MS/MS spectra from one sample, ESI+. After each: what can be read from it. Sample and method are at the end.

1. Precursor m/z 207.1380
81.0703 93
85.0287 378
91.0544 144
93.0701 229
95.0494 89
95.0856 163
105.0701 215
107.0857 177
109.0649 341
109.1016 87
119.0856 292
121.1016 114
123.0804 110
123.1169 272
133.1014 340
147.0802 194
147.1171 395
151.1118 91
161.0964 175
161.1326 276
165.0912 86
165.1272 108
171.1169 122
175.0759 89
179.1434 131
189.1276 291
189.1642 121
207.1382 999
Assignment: The ion is C13H19O2+. Retention time: 8.3 min.

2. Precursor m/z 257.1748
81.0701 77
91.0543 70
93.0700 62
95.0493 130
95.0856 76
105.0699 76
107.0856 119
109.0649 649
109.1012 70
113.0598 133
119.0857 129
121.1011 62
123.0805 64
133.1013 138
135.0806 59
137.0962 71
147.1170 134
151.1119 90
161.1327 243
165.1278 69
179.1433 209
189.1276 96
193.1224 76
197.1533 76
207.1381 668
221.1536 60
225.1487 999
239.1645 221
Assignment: Likely formula C14H24O4 ([M+H]+, ion C14H25O4+). Retention time: 8.3 min.

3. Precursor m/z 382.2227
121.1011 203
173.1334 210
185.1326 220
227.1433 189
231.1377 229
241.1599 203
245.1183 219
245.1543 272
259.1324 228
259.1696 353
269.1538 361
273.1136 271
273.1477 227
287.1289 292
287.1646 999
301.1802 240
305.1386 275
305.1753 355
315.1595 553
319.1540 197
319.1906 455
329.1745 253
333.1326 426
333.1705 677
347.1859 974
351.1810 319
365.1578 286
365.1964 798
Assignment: Likely formula C20H28O6 ([M+NH4]+, ion C20H32NO6+). Retention time: 8.3 min.

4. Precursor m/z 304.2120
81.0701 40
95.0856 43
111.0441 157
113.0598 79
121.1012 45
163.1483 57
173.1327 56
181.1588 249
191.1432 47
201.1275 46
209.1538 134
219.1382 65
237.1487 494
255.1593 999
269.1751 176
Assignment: The ion is C15H30NO5+. Retention time: 8.3 min.

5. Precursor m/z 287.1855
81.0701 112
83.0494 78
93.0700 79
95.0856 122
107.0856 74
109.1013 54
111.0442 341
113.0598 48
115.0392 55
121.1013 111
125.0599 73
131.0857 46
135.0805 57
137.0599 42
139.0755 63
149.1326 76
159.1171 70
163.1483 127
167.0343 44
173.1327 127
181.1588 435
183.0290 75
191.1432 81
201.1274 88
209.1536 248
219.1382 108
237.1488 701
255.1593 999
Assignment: Likely formula C15H26O5 ([M+H]+, ion C15H27O5+). Retention time: 8.3 min.
Possible structures for C15H26O5 [M+H]+ (probability): COC(=O)CCC(=O)CCCCCCCCCC(=O)O (in silico) 0.06; 4-oxopentadecanedioic acid, O=C(O)CCCCCCCCCCC(=O)CCC(=O)O 0.04; none of these 0.90

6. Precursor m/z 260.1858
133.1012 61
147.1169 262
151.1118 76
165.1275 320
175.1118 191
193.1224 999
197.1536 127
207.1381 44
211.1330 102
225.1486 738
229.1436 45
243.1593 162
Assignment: The ion is C13H26NO4+. Retention time: 8.3 min.

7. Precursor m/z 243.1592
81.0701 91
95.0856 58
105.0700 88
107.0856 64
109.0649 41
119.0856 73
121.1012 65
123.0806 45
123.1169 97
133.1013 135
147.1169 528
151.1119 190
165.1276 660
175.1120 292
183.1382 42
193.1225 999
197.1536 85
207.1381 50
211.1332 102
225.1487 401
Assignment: The ion is C13H23O4+. Co-elutes with scan 6, which gives this ion as a fragment: possibly formed in the source. Retention time: 8.4 min.

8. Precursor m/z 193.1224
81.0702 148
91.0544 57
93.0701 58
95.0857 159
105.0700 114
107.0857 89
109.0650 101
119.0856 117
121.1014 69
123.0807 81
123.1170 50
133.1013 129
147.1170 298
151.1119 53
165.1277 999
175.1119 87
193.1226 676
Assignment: The ion is C12H17O2+. Retention time: 8.4 min.

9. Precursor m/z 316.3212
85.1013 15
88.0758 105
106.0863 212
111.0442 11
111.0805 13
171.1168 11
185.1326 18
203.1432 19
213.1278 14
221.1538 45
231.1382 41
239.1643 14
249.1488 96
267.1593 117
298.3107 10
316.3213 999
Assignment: The ion is C19H42NO2+. Retention time: 8.4 min.

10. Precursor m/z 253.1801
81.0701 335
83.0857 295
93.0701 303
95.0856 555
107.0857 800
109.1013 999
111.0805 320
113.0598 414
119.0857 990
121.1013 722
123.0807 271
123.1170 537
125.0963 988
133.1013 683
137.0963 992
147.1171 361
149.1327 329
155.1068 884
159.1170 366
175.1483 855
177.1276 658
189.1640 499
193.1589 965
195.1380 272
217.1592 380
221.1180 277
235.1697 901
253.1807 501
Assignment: The ion is C15H25O3+. Retention time: 8.4 min.

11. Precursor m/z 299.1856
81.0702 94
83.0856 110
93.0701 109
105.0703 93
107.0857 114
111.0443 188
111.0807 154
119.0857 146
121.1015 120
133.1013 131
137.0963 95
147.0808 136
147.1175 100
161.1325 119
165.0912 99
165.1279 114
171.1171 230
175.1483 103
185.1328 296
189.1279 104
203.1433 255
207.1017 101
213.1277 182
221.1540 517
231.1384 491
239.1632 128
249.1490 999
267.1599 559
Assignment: Likely formula C16H26O5 ([M+H]+, ion C16H27O5+). Retention time: 8.4 min.

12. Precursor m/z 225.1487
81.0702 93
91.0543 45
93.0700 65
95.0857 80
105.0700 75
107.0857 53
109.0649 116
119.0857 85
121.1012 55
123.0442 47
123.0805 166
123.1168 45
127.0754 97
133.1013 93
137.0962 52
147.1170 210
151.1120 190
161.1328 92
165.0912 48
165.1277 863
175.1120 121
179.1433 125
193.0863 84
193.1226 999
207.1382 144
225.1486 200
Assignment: The ion is C13H21O3+. Retention time: 8.4 min.

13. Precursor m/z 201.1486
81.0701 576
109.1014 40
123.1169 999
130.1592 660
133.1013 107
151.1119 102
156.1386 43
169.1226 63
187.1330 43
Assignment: Likely formula C11H20O3 ([M+H]+, ion C11H21O3+). Retention time: 8.4 min.

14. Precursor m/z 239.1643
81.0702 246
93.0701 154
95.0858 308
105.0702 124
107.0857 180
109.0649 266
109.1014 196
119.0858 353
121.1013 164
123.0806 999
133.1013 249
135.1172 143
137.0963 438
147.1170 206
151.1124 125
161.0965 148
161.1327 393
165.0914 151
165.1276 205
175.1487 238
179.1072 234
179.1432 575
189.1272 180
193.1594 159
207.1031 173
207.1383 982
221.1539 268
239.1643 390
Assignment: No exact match. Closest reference: Methyl jasmonate, CCC=CCC1C(=O)CCC1CC(=O)OC ([M+H]+ 225.1485), shifted by +14.0157 (+CH2). Likely C14H22O3, observed as [M+H]+. The scaffold is a hypothesis. Retention time: 8.4 min.

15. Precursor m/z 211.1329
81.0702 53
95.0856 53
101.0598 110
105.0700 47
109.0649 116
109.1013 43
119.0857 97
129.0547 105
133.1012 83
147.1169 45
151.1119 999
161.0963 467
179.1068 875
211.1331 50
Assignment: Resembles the [M+H]+ spectrum of Methyl jasmonate (CCC=CCC1C(=O)CCC1CC(=O)OC, m/z 225.1485); the precursor differs by -CH2. Likely C12H18O3, observed as [M+H]+. The scaffold is a hypothesis. Retention time: 8.4 min.

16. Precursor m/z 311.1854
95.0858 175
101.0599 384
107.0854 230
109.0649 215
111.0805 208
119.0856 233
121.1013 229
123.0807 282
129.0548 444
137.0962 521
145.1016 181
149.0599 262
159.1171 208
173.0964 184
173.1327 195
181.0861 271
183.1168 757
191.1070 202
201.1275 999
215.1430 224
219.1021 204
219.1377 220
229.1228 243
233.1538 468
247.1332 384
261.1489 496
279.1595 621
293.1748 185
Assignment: The ion is C17H27O5+. Retention time: 8.4 min.

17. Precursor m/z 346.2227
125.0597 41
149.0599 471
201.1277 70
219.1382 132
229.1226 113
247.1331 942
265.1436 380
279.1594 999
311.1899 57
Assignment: Likely formula C17H28O6 ([M+NH4]+, ion C17H32NO6+). Retention time: 8.4 min.

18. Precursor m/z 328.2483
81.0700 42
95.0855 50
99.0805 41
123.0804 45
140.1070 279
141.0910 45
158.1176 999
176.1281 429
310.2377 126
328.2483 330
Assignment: C18H33NO4, [M+H]+, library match (level 2). SMILES OC1CC(=O)OC(C)CCCCCCCC(=O)NC1CC(C)C. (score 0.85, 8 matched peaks). Retention time: 8.4 min.

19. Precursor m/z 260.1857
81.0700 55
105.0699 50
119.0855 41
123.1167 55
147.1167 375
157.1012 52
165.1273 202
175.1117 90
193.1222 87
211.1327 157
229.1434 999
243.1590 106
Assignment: The ion is C13H26NO4+. Retention time: 8.5 min.

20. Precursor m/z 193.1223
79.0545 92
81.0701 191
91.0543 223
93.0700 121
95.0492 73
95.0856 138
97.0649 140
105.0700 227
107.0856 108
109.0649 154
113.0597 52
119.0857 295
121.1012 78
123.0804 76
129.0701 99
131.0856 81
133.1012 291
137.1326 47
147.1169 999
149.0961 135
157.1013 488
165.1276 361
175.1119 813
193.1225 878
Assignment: The ion is C12H17O2+. Retention time: 8.5 min.

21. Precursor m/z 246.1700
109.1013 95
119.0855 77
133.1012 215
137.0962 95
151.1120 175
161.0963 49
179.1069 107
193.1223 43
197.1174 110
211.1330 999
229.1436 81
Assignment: Likely formula C12H20O4 ([M+NH4]+, ion C12H24NO4+). Retention time: 8.5 min.

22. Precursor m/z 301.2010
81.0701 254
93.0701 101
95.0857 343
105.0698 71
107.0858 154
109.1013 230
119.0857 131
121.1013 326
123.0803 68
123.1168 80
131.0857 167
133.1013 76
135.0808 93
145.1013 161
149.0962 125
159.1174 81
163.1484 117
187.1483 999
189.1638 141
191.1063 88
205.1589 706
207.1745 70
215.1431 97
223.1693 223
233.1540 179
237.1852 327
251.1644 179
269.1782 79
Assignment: Likely formula C16H28O5 ([M+H]+, ion C16H29O5+). Retention time: 8.5 min.

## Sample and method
Source given for the study: environmental samples
Extract: PPL solid-phase extraction
Material: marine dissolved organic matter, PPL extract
Method: laboratory 1
Study: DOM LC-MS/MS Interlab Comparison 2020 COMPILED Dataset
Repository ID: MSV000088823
